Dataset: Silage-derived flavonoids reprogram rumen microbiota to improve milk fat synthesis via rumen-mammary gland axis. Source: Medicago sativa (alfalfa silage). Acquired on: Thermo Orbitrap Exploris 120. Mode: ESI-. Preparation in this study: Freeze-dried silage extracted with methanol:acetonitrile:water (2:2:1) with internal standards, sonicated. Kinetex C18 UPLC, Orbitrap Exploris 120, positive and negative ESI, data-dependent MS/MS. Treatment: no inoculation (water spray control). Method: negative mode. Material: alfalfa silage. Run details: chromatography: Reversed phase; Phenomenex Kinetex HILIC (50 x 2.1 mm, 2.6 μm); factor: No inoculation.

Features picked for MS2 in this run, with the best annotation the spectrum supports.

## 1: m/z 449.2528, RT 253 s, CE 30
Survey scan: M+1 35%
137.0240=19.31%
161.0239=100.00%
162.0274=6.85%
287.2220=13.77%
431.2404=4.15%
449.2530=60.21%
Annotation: C25H37O7-; most likely C25H38O7 as [M-H]-. No structure assigned. Likely class: Cinnamic acids and derivatives. Estimated probability 0.97.
Annotated peaks: 137.0240 C7H5O3-; 161.0239 C9H5O3-; 287.2220 C16H31O4- (loss of C9H6O3); 449.2530 C25H37O7- (precursor)

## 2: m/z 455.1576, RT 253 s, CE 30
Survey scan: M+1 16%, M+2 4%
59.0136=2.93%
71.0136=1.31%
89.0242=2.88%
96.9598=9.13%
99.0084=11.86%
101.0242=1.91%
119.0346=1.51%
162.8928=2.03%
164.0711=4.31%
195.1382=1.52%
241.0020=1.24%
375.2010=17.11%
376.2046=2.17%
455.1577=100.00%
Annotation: C18H31O11S-; most likely C18H32O11S as [M-H]-. No structure assigned. Likely class: Fatty Acyls. Estimated probability 0.99.
Annotated peaks: 59.0136 C2H3O2-; 71.0136 C3H3O2-; 89.0242 C3H5O3-; 96.9598 HO4S-; 99.0084 C4H3O3-; 101.0242 C4H5O3-; 119.0346 C4H7O4-; 195.1382 C12H19O2-; 241.0020 C6H9O8S-; 375.2010 C18H31O8- (loss of SO3); 455.1577 C18H31O11S- (precursor)

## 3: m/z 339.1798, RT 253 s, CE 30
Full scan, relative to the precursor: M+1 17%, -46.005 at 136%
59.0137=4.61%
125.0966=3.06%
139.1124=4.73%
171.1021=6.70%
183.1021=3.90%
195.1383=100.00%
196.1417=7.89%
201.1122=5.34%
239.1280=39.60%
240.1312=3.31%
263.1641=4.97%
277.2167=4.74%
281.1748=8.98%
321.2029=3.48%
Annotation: Composition C18H27O6-; not identified further. Estimated probability 0.99.
Annotated peaks: 59.0137 C2H3O2-; 139.1124 C9H15O-; 171.1021 C9H15O3- (loss of C9H12O3); 195.1383 C12H19O2- (loss of C6H8O4); 201.1122 C10H17O4- (loss of C8H10O2); 239.1280 C13H19O4- (loss of C5H8O2); 263.1641 C16H23O3- (loss of C2H4O3); 281.1748 C16H25O4- (loss of C2H2O2)

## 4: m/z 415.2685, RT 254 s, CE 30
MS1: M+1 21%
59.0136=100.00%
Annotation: Tentative composition C22H39O7-. This ion alone may not settle the call. Estimated probability 0.88.
Annotated peaks: 59.0136 C2H3O2-

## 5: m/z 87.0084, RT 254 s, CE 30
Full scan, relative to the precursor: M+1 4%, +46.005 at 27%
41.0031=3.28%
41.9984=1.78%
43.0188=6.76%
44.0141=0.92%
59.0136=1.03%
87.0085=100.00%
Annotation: Composition C3H3O3-; not identified further. Estimated probability 1.00.
Annotated peaks: 41.0031 C2HO- (loss of CH2O2); 43.0188 C2H3O- (loss of CO2); 59.0136 C2H3O2- (loss of CO); 87.0085 C3H3O3- (precursor)

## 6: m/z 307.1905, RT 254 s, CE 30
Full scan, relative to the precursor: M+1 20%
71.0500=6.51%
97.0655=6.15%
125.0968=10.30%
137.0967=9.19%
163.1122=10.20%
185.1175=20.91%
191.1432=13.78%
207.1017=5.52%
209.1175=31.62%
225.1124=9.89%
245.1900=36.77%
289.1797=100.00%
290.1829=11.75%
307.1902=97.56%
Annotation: Composition C18H27O4-; not identified further. Estimated probability 1.00.
Annotated peaks: 71.0500 C4H7O-; 97.0655 C6H9O-; 125.0968 C8H13O- (loss of C10H14O3); 137.0967 C9H13O- (loss of C9H14O3); 163.1122 C11H15O- (loss of C7H12O3); 185.1175 C10H17O3- (loss of C8H10O); 191.1432 C13H19O- (loss of C5H8O3); 207.1017 C12H15O3- (loss of C6H12O); 209.1175 C12H17O3- (loss of C6H10O); 225.1124 C12H17O4- (loss of C6H10); 245.1900 C17H25O- (loss of CH2O3); 289.1797 C18H25O3- (loss of H2O); 307.1902 C18H27O4- (precursor)

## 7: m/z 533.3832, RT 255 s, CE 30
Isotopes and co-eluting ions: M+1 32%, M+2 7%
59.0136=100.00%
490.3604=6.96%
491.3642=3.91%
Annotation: Composition C32H53O6-; not identified further. Estimated probability 0.99.
Annotated peaks: 59.0136 C2H3O2-

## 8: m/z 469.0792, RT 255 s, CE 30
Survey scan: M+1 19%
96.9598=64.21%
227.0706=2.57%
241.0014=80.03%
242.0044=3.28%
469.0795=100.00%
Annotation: C20H21O11S-; most likely C20H22O11S as [M-H]-. No structure assigned. Estimated probability 0.97.
Annotated peaks: 96.9598 HO4S-; 241.0014 C6H9O8S-; 469.0795 C20H21O11S- (precursor)

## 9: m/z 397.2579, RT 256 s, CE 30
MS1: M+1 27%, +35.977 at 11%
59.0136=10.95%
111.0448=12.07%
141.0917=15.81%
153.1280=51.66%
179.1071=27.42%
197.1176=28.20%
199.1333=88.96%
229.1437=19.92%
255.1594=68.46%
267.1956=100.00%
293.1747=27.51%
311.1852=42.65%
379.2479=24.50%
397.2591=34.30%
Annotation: C22H37O6-; most likely C22H38O6 as [M-H]-. No structure assigned. Estimated probability 0.96.
Annotated peaks: 59.0136 C2H3O2-; 111.0448 C6H7O2-; 141.0917 C8H13O2-; 153.1280 C10H17O-; 179.1071 C11H15O2-; 197.1176 C11H17O3-; 199.1333 C11H19O3- (loss of C11H18O3); 229.1437 C12H21O4- (loss of C10H16O2); 255.1594 C14H23O4- (loss of C8H14O2); 267.1956 C16H27O3- (loss of C6H10O3); 293.1747 C17H25O4- (loss of C5H12O2); 311.1852 C17H27O5- (loss of C5H10O); 379.2479 C22H35O5- (loss of H2O); 397.2591 C22H37O6- (precursor)

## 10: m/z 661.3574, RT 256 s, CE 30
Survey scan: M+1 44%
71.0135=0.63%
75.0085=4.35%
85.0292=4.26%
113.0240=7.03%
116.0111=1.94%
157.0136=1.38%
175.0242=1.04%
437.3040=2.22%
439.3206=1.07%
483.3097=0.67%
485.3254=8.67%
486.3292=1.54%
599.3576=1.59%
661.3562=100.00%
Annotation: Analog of Olean-12-en-28-oic acid, 3-(beta-D-glucopyranuronosyloxy)-23-hydroxy-, (3beta,5xi,9xi,18xi)- (CC1(C)CCC2(C(=O)O)CCC3(C)C(=CCC4C5(C)CCC(OC6OC(C(=O)O)C(O)C(O)C6O)C(C)(CO)C5CCC43C)C2C1); mass difference +13.9793, +O -H2. So [M-H]- of C36H54O11. Suggests CH2 oxidized to a carbonyl. Treat the relationship as a lead only.
Annotated peaks: 71.0135 C3H3O2-; 75.0085 C2H3O3-; 85.0292 C4H5O2-; 113.0240 C5H5O3-; 157.0136 C6H5O5-; 175.0242 C6H7O6-; 437.3040 C29H41O3-; 439.3206 C29H43O3-; 483.3097 C30H43O5- (loss of C6H10O6); 485.3254 C30H45O5- (loss of C6H8O6); 661.3562 C36H53O11- (precursor)

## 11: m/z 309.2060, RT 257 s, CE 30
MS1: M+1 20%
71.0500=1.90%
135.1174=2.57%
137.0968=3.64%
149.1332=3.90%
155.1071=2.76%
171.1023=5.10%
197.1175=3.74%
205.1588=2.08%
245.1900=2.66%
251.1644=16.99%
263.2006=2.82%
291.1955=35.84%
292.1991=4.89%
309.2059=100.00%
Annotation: Composition C18H29O4-; not identified further. Estimated probability 1.00.
Annotated peaks: 71.0500 C4H7O-; 135.1174 C10H15- (loss of C8H14O4); 137.0968 C9H13O- (loss of C9H16O3); 149.1332 C11H17- (loss of C7H12O4); 155.1071 C9H15O2- (loss of C9H14O2); 171.1023 C9H15O3- (loss of C9H14O); 197.1175 C11H17O3- (loss of C7H12O); 205.1588 C14H21O- (loss of C4H8O3); 245.1900 C17H25O- (loss of CH2O2 + H2O); 251.1644 C15H23O3- (loss of C3H6O); 263.2006 C17H27O2- (loss of CH2O2); 291.1955 C18H27O3- (loss of H2O); 309.2059 C18H29O4- (precursor)

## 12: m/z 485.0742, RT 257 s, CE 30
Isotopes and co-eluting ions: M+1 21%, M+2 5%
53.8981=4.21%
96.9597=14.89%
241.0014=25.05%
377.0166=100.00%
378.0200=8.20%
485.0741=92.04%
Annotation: C20H21O12S-; most likely C20H22O12S as [M-H]-. No structure assigned. Estimated probability 0.95.
Annotated peaks: 96.9597 HO4S-; 241.0014 C6H9O8S-; 377.0166 C13H13O11S- (loss of C7H8O); 485.0741 C20H21O12S- (precursor)

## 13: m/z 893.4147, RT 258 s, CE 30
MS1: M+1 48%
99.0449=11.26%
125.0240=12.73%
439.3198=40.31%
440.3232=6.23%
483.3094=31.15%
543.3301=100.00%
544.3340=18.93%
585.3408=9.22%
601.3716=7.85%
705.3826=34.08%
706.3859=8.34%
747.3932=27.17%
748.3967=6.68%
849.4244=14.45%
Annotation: C45H65O18-; most likely C45H66O18 as [M-H]-. No structure assigned. Estimated probability 0.94.
Annotated peaks: 99.0449 C5H7O2-; 125.0240 C6H5O3-; 439.3198 C29H43O3-; 483.3094 C30H43O5-; 543.3301 C32H47O7-; 585.3408 C34H49O8-; 601.3716 C35H53O8-; 705.3826 C38H57O12- (loss of C7H8O6); 747.3932 C40H59O13- (loss of C5H6O5); 849.4244 C44H65O16- (loss of CO2)

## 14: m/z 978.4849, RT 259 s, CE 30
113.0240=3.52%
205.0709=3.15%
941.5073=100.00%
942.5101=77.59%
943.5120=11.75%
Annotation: Unassigned.

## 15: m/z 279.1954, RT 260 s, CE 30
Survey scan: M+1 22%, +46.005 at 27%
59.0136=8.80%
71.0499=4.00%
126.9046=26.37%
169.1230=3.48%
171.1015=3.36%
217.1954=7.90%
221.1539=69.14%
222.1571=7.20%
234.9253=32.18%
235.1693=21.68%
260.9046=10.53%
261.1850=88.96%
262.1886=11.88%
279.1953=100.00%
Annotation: Composition C17H27O3-; not identified further. Likely class: Fatty Acyls. Estimated probability 1.00.
Annotated peaks: 59.0136 C2H3O2-; 71.0499 C4H7O-; 217.1954 C16H25- (loss of CH2O3); 221.1539 C14H21O2- (loss of C3H6O); 235.1693 C15H23O2- (loss of C2H4O); 261.1850 C17H25O2- (loss of H2O); 279.1953 C17H27O3- (precursor)

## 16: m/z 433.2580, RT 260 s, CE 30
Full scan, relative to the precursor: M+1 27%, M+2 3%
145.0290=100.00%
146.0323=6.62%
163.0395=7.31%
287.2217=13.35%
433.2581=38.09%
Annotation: C25H37O6-; most likely C25H38O6 as [M-H]-. No structure assigned. Estimated probability 0.97.
Ranked candidates for C25H38O6 [M-H]-: O=C(O)CCCCCCCC(O)CCCCCCCOC(=O)C=Cc1ccc(O)cc1 (in silico) (4%); O=C(O)CCCCCCCCC(O)CCCCCCOC(=O)C=Cc1ccc(O)cc1 (in silico) (4%); O=C(O)CCCCCCCCC(CCCCCCO)OC(=O)C=Cc1ccc(O)cc1 (in silico) (3%); not listed (89%)
Annotated peaks: 145.0290 C9H5O2-; 163.0395 C9H7O3-; 287.2217 C16H31O4- (loss of C9H6O2); 433.2581 C25H37O6- (precursor)

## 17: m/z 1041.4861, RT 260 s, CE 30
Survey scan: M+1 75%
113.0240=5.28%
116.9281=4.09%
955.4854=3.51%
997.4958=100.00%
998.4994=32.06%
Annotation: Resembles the [M-H]- spectrum of 3-(4'O-Malonyl)Rha(1-2)Gal(1-2)GluA-Soyasaponenol B( NMR) (CC1OC(OC2C(OC3C(OC4CCC5(C)C(CCC6(C)C5CC=C5C7CC(C)(C)CC(O)C7(C)CCC56C)C4(C)CO)OC(C(=O)O)C(O)C3O)OC(CO)C(O)C2O)C(O)C(O)C1OC(=O)CC(=O)O, m/z 1027.5119); the precursor differs by +O -H2. Formula C51H78O22, [M-H]-. Reads as CH2 oxidized to a carbonyl. The link is tentative.
Annotated peaks: 113.0240 C5H5O3-; 955.4854 C48H75O19- (loss of C3H2O3); 997.4958 C50H77O20- (loss of CO2)

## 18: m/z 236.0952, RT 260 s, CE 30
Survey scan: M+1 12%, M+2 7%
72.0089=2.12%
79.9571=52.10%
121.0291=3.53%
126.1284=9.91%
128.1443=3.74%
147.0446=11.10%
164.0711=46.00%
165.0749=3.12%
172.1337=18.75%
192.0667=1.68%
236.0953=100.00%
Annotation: Level 4: C9H19NO4S | [M-H]-.
Annotated peaks: 72.0089 C2H2NO2- (loss of C7H16O2S); 121.0291 C7H5O2- (loss of C2H13NO2S); 126.1284 C8H16N- (loss of CH2O4S); 128.1443 C8H18N- (loss of CO4S); 164.0711 C9H10NO2- (loss of H8O2S); 172.1337 C9H18NO2- (loss of O2S); 236.0953 C9H18NO4S- (precursor)

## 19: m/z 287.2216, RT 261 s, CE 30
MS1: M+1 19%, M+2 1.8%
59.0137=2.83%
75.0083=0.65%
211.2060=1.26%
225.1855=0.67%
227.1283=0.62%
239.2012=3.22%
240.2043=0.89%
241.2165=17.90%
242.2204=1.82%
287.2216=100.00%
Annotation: Composition C16H31O4-; not identified further. Likely class: Fatty Acyls. Estimated probability 1.00.
Annotated peaks: 59.0137 C2H3O2-; 211.2060 C14H27O- (loss of C2H4O3); 239.2012 C15H27O2- (loss of CH4O2); 241.2165 C15H29O2- (loss of CH2O2); 287.2216 C16H31O4- (precursor)

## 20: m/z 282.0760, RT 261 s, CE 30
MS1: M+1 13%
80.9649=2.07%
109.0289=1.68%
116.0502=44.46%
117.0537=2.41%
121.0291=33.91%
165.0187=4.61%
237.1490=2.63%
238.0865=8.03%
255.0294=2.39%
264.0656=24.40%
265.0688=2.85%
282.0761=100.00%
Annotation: C16H12NO4-; most likely C16H13NO4 as [M-H]-. No structure assigned. Estimated probability 0.98.
Annotated peaks: 116.0502 C8H6N- (loss of C8H6O4); 121.0291 C7H5O2- (loss of C9H7NO2); 165.0187 C8H5O4- (loss of C8H7N); 238.0865 C15H12NO2- (loss of CO2); 264.0656 C16H10NO3- (loss of H2O); 282.0761 C16H12NO4- (precursor)

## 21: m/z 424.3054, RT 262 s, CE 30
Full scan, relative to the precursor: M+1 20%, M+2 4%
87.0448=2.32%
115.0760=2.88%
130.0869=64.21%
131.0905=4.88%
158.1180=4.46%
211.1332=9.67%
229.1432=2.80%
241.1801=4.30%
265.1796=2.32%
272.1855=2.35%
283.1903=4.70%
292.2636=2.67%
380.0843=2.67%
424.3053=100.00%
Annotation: C24H42NO5-; most likely C24H43NO5 as [M-H]-. No structure assigned. Estimated probability 0.90.
Annotated peaks: 115.0760 C6H11O2-; 130.0869 C6H12NO2-; 158.1180 C8H16NO2-; 211.1332 C12H19O3-; 229.1432 C12H21O4- (loss of C12H21NO); 241.1801 C14H25O3- (loss of C10H17NO2); 283.1903 C16H27O4- (loss of C8H15NO); 292.2636 C19H34NO- (loss of C5H8O4); 424.3053 C24H42NO5- (precursor)

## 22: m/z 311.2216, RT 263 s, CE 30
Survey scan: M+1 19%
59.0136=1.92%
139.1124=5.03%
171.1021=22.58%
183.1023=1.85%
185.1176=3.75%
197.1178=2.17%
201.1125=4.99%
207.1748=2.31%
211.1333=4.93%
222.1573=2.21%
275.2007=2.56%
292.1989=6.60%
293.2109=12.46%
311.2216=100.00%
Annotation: Composition C18H31O4-; not identified further. Likely class: Fatty Acyls. Estimated probability 1.00.
Annotated peaks: 59.0136 C2H3O2-; 139.1124 C9H15O- (loss of C9H16O3); 171.1021 C9H15O3- (loss of C9H16O); 183.1023 C10H15O3- (loss of C8H16O); 185.1176 C10H17O3- (loss of C8H14O); 197.1178 C11H17O3- (loss of C7H14O); 201.1125 C10H17O4- (loss of C8H14); 207.1748 C14H23O- (loss of C4H8O3); 211.1333 C12H19O3- (loss of C6H12O); 275.2007 C18H27O2- (loss of 2 H2O); 293.2109 C18H29O3- (loss of H2O); 311.2216 C18H31O4- (precursor)

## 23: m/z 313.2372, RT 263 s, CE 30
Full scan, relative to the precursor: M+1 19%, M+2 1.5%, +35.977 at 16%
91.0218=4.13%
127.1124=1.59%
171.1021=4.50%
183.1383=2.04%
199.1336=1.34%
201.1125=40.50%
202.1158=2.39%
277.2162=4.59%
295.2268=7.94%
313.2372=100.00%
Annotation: C18H34O4, seen as [M-H]-: FA 18:1;O2. (fatty acid).
Annotated peaks: 127.1124 C8H15O- (loss of C10H18O3); 171.1021 C9H15O3- (loss of C9H18O); 183.1383 C11H19O2- (loss of C7H14O2); 201.1125 C10H17O4- (loss of C8H16); 277.2162 C18H29O2- (loss of 2 H2O); 295.2268 C18H31O3- (loss of H2O); 313.2372 C18H33O4- (precursor)

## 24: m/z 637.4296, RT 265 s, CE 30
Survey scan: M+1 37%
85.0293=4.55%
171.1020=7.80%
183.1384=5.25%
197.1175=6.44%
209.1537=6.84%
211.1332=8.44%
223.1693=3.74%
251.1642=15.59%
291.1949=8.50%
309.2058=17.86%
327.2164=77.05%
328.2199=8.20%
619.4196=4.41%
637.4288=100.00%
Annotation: Tentative composition C36H61O9-. Estimated probability 0.78.
Annotated peaks: 85.0293 C4H5O2-; 171.1020 C9H15O3-; 183.1384 C11H19O2-; 197.1175 C11H17O3-; 209.1537 C13H21O2-; 211.1332 C12H19O3-; 223.1693 C14H23O2-; 251.1642 C15H23O3-; 291.1949 C18H27O3-; 309.2058 C18H29O4-; 327.2164 C18H31O5-; 619.4196 C36H59O8- (loss of H2O); 637.4288 C36H61O9- (precursor)

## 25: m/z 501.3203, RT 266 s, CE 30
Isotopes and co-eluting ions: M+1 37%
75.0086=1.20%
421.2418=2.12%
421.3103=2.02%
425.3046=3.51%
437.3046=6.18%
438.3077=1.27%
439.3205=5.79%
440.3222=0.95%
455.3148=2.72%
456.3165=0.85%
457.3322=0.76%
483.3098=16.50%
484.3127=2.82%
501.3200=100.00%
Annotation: Composition C30H45O6-; not identified further. Likely class: Prenol lipids. Estimated probability 0.99.
Annotated peaks: 75.0086 C2H3O3-; 421.3103 C29H41O2- (loss of CH4O4); 425.3046 C28H41O3- (loss of C2H4O3); 437.3046 C29H41O3- (loss of CH2O2 + H2O); 439.3205 C29H43O3- (loss of CH2O3); 455.3148 C29H43O4- (loss of CH2O2); 483.3098 C30H43O5- (loss of H2O); 501.3200 C30H45O6- (precursor)

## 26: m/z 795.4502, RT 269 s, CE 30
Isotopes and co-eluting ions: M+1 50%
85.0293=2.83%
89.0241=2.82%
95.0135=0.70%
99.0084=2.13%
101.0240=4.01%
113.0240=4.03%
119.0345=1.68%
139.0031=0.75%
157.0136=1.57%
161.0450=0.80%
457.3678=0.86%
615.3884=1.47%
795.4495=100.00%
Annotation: Composition C42H67O14-; not identified further. Likely class: Prenol lipids. Estimated probability 1.00.
Annotated peaks: 85.0293 C4H5O2-; 89.0241 C3H5O3-; 95.0135 C5H3O2-; 99.0084 C4H3O3-; 101.0240 C4H5O3-; 113.0240 C5H5O3-; 119.0345 C4H7O4-; 157.0136 C6H5O5-; 161.0450 C6H9O5-; 457.3678 C30H49O3-; 615.3884 C36H55O8- (loss of C6H12O6); 795.4495 C42H67O14- (precursor)

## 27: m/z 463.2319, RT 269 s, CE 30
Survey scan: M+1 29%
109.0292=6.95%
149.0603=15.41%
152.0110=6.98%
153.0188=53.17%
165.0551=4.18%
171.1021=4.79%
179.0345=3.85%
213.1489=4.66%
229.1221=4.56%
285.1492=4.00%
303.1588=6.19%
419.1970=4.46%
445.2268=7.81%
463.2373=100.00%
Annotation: Unknown.

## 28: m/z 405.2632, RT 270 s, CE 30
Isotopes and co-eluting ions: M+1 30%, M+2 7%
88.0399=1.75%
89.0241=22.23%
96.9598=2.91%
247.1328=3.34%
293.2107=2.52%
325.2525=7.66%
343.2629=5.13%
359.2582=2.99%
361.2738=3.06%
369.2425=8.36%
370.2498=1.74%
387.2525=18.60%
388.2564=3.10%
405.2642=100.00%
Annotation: Composition C24H37O5-; not identified further. Estimated probability 1.00.
Annotated peaks: 89.0241 C3H5O3-; 247.1328 C15H19O3- (loss of C9H18O2); 293.2107 C18H29O3- (loss of C6H8O2); 325.2525 C23H33O- (loss of CH4O4); 343.2629 C23H35O2- (loss of CH2O3); 359.2582 C23H35O3- (loss of CH2O2); 361.2738 C23H37O3- (loss of CO2); 369.2425 C24H33O3- (loss of 2 H2O); 387.2525 C24H35O4- (loss of H2O); 405.2642 C24H37O5- (precursor)

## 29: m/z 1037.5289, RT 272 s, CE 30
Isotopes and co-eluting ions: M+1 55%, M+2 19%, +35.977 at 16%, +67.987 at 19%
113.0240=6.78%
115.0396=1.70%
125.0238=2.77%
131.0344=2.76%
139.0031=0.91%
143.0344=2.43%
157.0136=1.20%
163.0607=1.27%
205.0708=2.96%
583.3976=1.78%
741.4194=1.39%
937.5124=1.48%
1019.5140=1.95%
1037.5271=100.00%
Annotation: C53H81O20-; most likely C53H82O20 as [M-H]-. No structure assigned. Likely class: Organooxygen compounds. Estimated probability 0.97.
Ranked candidates for C53H82O20 [M-H]-: 3-Rha(1-2)Ara(1-2)GluA-22-DDMP Soyasaponenol B (NMR), CC1=C(O)C(=O)CC(OC2CC(C)(C)CC3C4=CCC5C6(C)CCC(OC7OC(C(=O)O)C(O)C(O)C7OC7OCC(O)C(O)C7OC7OC(C)C(O)C(O)C7O)C(C)(CO)C6CCC5(C)C4(C)CCC23C)O1 (25%); not listed (75%)
Annotated peaks: 113.0240 C5H5O3-; 115.0396 C5H7O3-; 125.0238 C6H5O3-; 131.0344 C5H7O4-; 143.0344 C6H7O4-; 157.0136 C6H5O5-; 163.0607 C6H11O5-; 205.0708 C8H13O6-; 583.3976 C36H55O6-; 741.4194 C42H61O11-; 937.5124 C49H77O17- (loss of C4H4O3); 1037.5271 C53H81O20- (precursor)

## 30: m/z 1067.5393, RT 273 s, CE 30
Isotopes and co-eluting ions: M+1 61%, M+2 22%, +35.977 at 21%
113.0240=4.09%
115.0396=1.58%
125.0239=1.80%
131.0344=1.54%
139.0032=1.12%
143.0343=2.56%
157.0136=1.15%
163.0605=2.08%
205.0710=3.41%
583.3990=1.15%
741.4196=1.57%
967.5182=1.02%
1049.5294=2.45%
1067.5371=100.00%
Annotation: Composition C54H83O21-; not identified further. Likely class: Prenol lipids. Estimated probability 0.99.
Annotated peaks: 113.0240 C5H5O3-; 115.0396 C5H7O3-; 125.0239 C6H5O3-; 131.0344 C5H7O4-; 143.0343 C6H7O4-; 157.0136 C6H5O5-; 163.0605 C6H11O5-; 205.0710 C8H13O6-; 741.4196 C42H61O11-; 1049.5294 C54H81O20- (loss of H2O); 1067.5371 C54H83O21- (precursor)
